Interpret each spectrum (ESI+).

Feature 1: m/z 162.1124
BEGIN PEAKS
58.066/10.0 <C3H8N+>
59.074/5.7
60.082/18.8 <C3H10N+>
70.066/100.0 <C4H8N+>
85.029/10.7 <C4H5O2+>
85.065/9.3 <C5H9O+>
102.092/10.2 <C5H12NO+>
103.039/23.1 <C4H7O3+>
112.087/8.2
162.113/52.2 <precursor>
END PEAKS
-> Composition C7H16NO3+; not identified further. Energy setting: 27.5.

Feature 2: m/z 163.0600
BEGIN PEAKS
53.039/19.2 <C4H5+>
55.019/20.3 <C3H3O+>
57.034/20.9 <C3H5O+>
61.029/24.8 <C2H5O2+>
69.034/68.6 <C4H5O+>
73.029/14.9 <C3H5O2+>
85.029/100.0 <C4H5O2+>
95.050/18.0
97.029/21.6 <C5H5O2+>
127.039/18.2 <C6H7O3+>
130.065/27.5
132.081/23.9
133.028/45.1
135.044/44.8
END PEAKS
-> Composition C6H11O5+; not identified further. Energy setting: 27.5.

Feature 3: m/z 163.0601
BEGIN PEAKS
53.039/12.3 <C4H5+>
55.019/16.9 <C3H3O+>
56.050/16.8
57.034/21.6 <C3H5O+>
61.029/20.5 <C2H5O2+>
69.034/59.7 <C4H5O+>
73.029/13.9 <C3H5O2+>
85.029/100.0 <C4H5O2+>
97.029/19.0 <C5H5O2+>
102.055/21.5
121.017/21.4
127.039/14.2 <C6H7O3+>
133.028/21.9
135.044/31.2
END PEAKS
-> Composition C6H11O5+; not identified further. Energy setting: 27.5.

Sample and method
Source given for the study: Callistemon rigidus
Instrument: Q Exactive
Title: Reference metabolome of Callistemon rigidus, several tissues, redundant spectra removed
